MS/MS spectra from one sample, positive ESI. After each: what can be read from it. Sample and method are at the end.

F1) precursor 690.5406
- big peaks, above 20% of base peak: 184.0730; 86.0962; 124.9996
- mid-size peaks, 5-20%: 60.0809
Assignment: ether phosphatidylcholine; PC O-30:1; C38H76NO7P; [M+H]+. RT = 3.6 min.
Assigned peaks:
- 60.0809 = C3H10N+
- 86.0962 = C5H12N+
- 124.9996 = C2H6O4P+
- 184.0730 = C5H15NO4P+

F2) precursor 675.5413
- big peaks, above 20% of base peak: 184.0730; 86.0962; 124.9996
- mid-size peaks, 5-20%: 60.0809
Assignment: Lipid: SM 32:1;O2 (C37H75N2O6P, [M+H]+). RT = 3.6 min.
Assigned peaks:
- 60.0809 = C3H10N+
- 86.0962 = C5H12N+
- 124.9996 = C2H6O4P+
- 184.0730 = C5H15NO4P+

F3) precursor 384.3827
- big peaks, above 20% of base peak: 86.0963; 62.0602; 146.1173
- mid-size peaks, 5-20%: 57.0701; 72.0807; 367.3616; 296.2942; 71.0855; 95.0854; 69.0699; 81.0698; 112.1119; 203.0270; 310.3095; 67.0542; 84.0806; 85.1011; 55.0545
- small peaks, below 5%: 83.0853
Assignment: NAE 22:0, C24H49NO2, [M+H]+; N-acylethanolamine by its class-specific fragments. Branching and the place of the chain on the backbone are not determined. RT = 3.6 min.
Assigned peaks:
- 55.0545 = C4H7+
- 57.0701 = C4H9+
- 62.0602 = C2H8NO+
- 67.0542 = C5H7+
- 69.0699 = C5H9+
- 71.0855 = C5H11+
- 72.0807 = C4H10N+
- 81.0698 = C6H9+
- 83.0853 = C6H11+
- 84.0806 = C5H10N+
- 85.1011 = C6H13+
- 95.0854 = C7H11+
- 112.1119 = C7H14N+
- 146.1173 = C7H16NO2+
- 296.2942 = C19H38NO+ (loss of C5H12O)
- 310.3095 = C20H40NO+ (loss of C4H10O)

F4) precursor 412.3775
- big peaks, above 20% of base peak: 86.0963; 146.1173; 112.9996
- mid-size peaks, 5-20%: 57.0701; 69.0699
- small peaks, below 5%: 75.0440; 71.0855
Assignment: C25H50NO3+; most likely C25H49NO3 as [M+H]+. No structure assigned. Confidence 0.99. RT = 3.6 min.
Assigned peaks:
- 57.0701 = C4H9+
- 69.0699 = C5H9+
- 71.0855 = C5H11+
- 75.0440 = C3H7O2+
- 86.0963 = C5H12N+
- 146.1173 = C7H16NO2+

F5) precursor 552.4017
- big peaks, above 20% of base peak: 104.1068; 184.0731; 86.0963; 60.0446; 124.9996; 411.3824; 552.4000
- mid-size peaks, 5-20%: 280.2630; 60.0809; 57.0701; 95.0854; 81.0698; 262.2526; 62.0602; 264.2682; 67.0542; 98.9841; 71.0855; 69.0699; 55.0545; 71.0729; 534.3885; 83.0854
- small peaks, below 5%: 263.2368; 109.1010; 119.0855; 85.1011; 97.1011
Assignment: Composition C28H59NO7P+; not identified further. Confidence 1.00. RT = 3.5 min.
Assigned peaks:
- 55.0545 = C4H7+
- 57.0701 = C4H9+
- 60.0446 = C2H6NO+
- 60.0809 = C3H10N+
- 62.0602 = C2H8NO+
- 67.0542 = C5H7+
- 69.0699 = C5H9+
- 71.0855 = C5H11+
- 81.0698 = C6H9+
- 83.0854 = C6H11+
- 85.1011 = C6H13+
- 86.0963 = C5H12N+
- 95.0854 = C7H11+
- 97.1011 = C7H13+
- 98.9841 = H4O4P+
- 104.1068 = C5H14NO+
- 109.1010 = C8H13+
- 119.0855 = C9H11+
- 124.9996 = C2H6O4P+
- 184.0731 = C5H15NO4P+
- 262.2526 = C18H32N+
- 263.2368 = C18H31O+
- 264.2682 = C18H34N+
- 280.2630 = C18H34NO+
- 411.3824 = C26H51O3+
- 552.4000 = precursor

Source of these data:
Sample origin: Mus musculus
Instrument: Q Exactive
Study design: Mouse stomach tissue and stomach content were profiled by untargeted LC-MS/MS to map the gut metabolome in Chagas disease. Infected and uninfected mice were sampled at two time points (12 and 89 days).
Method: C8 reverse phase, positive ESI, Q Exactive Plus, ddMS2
Time: 89 days
Stomach position: left
Health: Chagas disease (infected)
Material: stomach tissue
Data set: Mice GIMap Stomach Positive
